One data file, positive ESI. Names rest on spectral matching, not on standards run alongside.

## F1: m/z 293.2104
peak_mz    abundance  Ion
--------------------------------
151.1118   100.0      C10H15O+
229.1583   61.6       C16H21O+
95.0856    50.9       C7H11+
107.0856   47.5       C8H11+
81.0700    46.7       C6H9+
275.2043   45.7
67.0546    41.8       C5H7+
93.0699    37.1       C7H9+
119.0857   35.8       C9H11+
121.1014   35.0       C9H13+
125.0964   33.4       C8H13O+
109.1013   33.0       C8H13+
249.1647   31.5
95.0491    31.2       C6H7O+
159.1169   27.8       C12H15+
105.0699   26.4       C8H9+
99.0804    26.2       C6H11O+
133.1013   25.9       C10H13+
71.0858    24.8       C5H11+
275.1683   24.5
97.1013    24.5       C7H13+
79.0543    23.7       C6H7+
Result: Composition C18H29O3+; not identified further. Confidence 1.00. RT = 3.2 min

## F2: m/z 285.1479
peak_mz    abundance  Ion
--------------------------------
107.0492   100.0      C7H7O+
133.0650   35.2       C9H9O+
147.0806   20.8       C10H11O+
159.0805   19.1       C11H11O+
121.0649   11.4       C8H9O+
108.0525   8.8
267.1376   8.3        C18H19O2+
173.0963   5.3        C12H13O+
135.0806   4.8        C9H11O+
134.0683   3.7
160.0838   2.7
148.0840   2.7
145.0650   2.6        C10H9O+
171.0804   2.0
151.0755   1.9
268.1406   1.9
239.1793   1.7
131.0858   1.6        C10H11+
105.0699   1.5        C8H9+
161.0963   1.5        C11H13O+
109.0648   1.2        C7H9O+
119.0856   1.2        C9H11+
Result: Level 2: Enterodiol | C18H22O4 | [M+H-H2O]+ | OCC(Cc1cccc(O)c1)C(CO)Cc1cccc(O)c1 Stereochemistry is not determined. (Lignans, neolignans and related compounds / Dibenzylbutane lignans). RT = 3.2 min

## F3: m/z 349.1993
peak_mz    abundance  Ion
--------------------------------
267.1738   100.0      C19H23O+
331.1898   92.5       C20H27O4+
285.1844   68.6       C19H25O2+
303.1946   46.5       C19H27O3+
268.1772   46.3
349.2010   39.8       precursor
332.1925   31.1
107.0856   29.4       C8H11+
313.1793   27.6       C20H25O3+
95.0854    25.9       C7H11+
211.1121   25.3
126.0221   24.7
286.1875   24.3
109.1013   23.2       C8H13+
257.1895   21.9       C18H25O+
243.1737   21.5       C17H23O+
239.1794   20.7       C18H23+
133.1013   20.7       C10H13+
147.1171   19.4       C11H15+
81.0700    19.3       C6H9+
119.0856   18.5       C9H11+
135.1170   17.9       C10H15+
Result: Likely formula C20H28O5 ([M+H]+, ion C20H29O5+). Class: Prenol lipids. Confidence 0.98. RT = 3.3 min

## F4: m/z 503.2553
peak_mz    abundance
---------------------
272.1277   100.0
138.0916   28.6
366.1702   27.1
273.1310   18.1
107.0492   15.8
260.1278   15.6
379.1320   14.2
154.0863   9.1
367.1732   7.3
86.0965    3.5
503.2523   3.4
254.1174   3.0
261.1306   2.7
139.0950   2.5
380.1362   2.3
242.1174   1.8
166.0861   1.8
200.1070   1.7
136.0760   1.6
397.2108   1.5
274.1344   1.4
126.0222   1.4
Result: No confident match or formula. RT = 3.3 min

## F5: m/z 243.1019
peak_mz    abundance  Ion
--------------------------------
169.0649   100.0      C12H9O+
201.0914   46.4       C13H13O2+
211.0756   29.1       C14H11O2+
243.1043   28.5       precursor
170.0684   18.0
141.0701   17.2       C11H9+
225.0911   13.4       C15H13O2+
202.0943   7.9
86.0966    5.3
212.0791   5.1
210.0683   5.0
169.1220   4.1
107.0860   3.9
159.0808   3.9
169.0445   3.6
198.0947   3.5
81.0708    3.0
165.0722   3.0
226.0975   2.7
151.1140   2.6
207.1413   2.5
133.1030   2.3
Result: Composition C15H15O3+; not identified further. Confidence 1.00. RT = 3.2 min

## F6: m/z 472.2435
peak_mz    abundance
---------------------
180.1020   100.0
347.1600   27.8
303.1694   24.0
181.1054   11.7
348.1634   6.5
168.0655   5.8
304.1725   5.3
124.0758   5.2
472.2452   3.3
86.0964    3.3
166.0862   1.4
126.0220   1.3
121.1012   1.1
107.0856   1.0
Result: Unassigned. RT = 3.3 min

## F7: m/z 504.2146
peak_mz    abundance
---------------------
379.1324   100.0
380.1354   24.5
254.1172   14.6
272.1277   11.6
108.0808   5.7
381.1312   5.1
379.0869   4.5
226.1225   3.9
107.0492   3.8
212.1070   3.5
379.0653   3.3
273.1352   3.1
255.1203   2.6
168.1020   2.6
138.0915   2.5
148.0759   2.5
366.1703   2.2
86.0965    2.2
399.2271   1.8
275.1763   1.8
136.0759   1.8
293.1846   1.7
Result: Unassigned. RT = 3.2 min

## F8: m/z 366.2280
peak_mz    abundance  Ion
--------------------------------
267.1739   100.0      C19H23O+
331.1898   39.4       C20H27O4+
285.1842   27.0       C19H25O2+
211.1119   26.4
268.1772   24.2
313.1790   19.7       C20H25O3+
332.1932   10.5
209.1327   9.8
249.1635   8.1        C19H21+
59.0496    6.6        C3H7O+
286.1875   6.3
314.1823   5.3
173.0961   5.0        C12H13O+
187.1120   4.9        C13H15O+
212.1153   4.7
95.0855    3.4
211.1444   3.2
295.1687   3.1
81.0700    2.8
303.1947   2.6
225.1279   2.6
210.1366   2.3
Result: Likely formula C20H28O5 ([M+NH4]+, ion C20H32NO5+). Class: Prenol lipids. Confidence 0.95. RT = 3.3 min

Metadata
Organism: Mus musculus
Mass spectrometer: Q-Exactive
Preparation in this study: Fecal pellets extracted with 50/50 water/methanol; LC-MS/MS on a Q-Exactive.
Sample: treatment: intermittent hypoxia (IHH); genotype: LDLR knockout; latitude and longitude as deposited: 32.84 N, 117.26 W; cage: 6; medium: high-fat diet; setting: In chamber; time: collection 13; dose: 6 weeks; extract: 50/50 water/methanol; material: feces
Study: Mouse Fecal Metabolites
Keywords: Mouse, Fecal, Feces
Accession: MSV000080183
